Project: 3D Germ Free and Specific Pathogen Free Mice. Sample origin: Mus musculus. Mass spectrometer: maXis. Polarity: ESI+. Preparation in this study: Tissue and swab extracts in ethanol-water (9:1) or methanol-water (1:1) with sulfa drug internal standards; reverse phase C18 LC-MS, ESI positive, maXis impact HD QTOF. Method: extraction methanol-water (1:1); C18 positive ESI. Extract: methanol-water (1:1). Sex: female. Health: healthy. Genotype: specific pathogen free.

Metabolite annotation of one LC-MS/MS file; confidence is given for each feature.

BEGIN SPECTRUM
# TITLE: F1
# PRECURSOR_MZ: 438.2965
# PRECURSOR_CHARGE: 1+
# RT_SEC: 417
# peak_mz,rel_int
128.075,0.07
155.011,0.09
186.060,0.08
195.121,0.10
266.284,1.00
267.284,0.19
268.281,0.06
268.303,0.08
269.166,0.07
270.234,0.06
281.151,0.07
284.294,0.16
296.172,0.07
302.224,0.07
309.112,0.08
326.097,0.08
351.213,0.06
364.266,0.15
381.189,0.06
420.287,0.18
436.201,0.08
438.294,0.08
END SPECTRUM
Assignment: Ion formula C21H45NO6P+; adduct and structure open.
Peaks:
m/z 155.011 C3H8O5P+
m/z 266.284 C18H36N+ (loss of C3H9O6P)
m/z 281.151 C12H26O5P+ (loss of C9H19NO)
m/z 284.294 C18H38NO+ (loss of C3H7O5P)
m/z 420.287 C21H43NO5P+ (loss of H2O)
m/z 438.294 C21H45NO6P+ precursor

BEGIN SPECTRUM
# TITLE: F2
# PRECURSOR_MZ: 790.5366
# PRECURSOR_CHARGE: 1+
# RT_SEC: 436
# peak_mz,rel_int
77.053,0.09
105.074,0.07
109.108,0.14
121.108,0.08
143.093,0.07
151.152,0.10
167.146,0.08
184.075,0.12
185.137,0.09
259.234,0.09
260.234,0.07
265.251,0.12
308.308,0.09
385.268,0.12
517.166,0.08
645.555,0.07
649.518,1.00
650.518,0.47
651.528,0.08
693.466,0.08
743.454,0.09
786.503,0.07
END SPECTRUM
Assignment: Ion formula C45H77NO8P+; adduct and structure open. Class: Glycerophospholipids.
Peaks:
m/z 184.075 C12H10NO+
m/z 265.251 C18H33O+
m/z 649.518 C43H69O4+ (loss of C2H8NO4P)
m/z 693.466 C43H66O5P+ (loss of C2H11NO3)

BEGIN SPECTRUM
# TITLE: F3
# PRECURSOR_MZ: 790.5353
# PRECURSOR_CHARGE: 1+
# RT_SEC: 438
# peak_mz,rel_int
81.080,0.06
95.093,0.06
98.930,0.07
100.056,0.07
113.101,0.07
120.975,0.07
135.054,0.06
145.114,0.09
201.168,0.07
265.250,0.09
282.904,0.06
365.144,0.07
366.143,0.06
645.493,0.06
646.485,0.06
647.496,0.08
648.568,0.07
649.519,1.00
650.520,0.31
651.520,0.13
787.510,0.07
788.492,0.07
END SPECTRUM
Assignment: [M+H]+ of PE 40:7, C45H76NO8P (rule-based lipid annotation).
Peaks:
m/z 646.485 C42H64NO4+ (loss of C3H13O4P)
m/z 649.519 C43H69O4+ (loss of C2H8NO4P)

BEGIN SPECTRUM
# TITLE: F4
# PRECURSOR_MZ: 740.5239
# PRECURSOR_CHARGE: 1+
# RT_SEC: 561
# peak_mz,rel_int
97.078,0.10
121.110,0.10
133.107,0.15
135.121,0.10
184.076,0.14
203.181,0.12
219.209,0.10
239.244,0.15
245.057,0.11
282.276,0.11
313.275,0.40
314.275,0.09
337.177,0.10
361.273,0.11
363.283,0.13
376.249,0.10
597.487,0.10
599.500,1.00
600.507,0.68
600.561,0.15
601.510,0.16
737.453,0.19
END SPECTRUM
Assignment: Ion formula C41H75NO8P+; adduct and structure open. Class: Glycerophospholipids.
Peaks:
m/z 184.076 C12H10NO+
m/z 219.209 C16H27+
m/z 245.057 C10H14O5P+
m/z 313.275 C19H37O3+
m/z 337.177 C15H30O6P+
m/z 361.273 C23H37O3+
m/z 376.249 C22H34NO4+
m/z 599.500 C39H67O4+ (loss of C2H8NO4P)

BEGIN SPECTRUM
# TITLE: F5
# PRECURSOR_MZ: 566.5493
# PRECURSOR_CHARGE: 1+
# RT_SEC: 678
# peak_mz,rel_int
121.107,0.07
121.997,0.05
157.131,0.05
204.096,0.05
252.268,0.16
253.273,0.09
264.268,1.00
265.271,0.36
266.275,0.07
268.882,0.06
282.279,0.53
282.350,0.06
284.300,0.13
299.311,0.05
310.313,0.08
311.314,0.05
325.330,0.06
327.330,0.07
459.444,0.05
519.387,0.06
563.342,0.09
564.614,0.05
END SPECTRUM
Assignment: Fragments are those of a ceramide. Mass fits Cer 18:1;O2/18:0, C36H71NO3, as [M+H]+.
Peaks:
m/z 252.268 C17H34N+
m/z 264.268 C18H34N+
m/z 282.279 C18H36NO+

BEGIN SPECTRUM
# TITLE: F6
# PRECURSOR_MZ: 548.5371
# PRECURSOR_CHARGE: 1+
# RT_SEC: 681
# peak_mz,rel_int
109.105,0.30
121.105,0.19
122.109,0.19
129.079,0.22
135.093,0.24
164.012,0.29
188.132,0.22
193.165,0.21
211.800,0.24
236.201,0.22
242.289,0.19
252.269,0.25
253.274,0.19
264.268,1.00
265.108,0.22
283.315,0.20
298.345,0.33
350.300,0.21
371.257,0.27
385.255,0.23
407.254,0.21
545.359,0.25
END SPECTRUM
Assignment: Head-group and chain ions give ceramide: Cer 18:1;O2/18:0, C36H71NO3, [M+H-H2O]+. Double-bond positions are not determined.
Peaks:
m/z 236.201 C15H26NO+
m/z 252.269 C17H34N+
m/z 264.268 C18H34N+

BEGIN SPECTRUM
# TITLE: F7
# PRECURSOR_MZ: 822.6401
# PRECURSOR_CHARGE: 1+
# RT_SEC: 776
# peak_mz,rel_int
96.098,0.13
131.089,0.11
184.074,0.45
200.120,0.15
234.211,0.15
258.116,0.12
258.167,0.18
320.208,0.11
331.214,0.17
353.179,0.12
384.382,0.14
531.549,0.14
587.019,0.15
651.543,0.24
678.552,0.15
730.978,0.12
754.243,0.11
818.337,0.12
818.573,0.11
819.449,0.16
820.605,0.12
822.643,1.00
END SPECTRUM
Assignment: [M+H]+ of PC O-40:5, C48H88NO7P (rule-based lipid annotation).
Peaks:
m/z 184.074 C5H15NO4P+
m/z 331.214 C20H29NO3+•
m/z 384.382 C24H50NO2+
m/z 531.549 C37H71O+
m/z 822.643 C48H89NO7P+ precursor
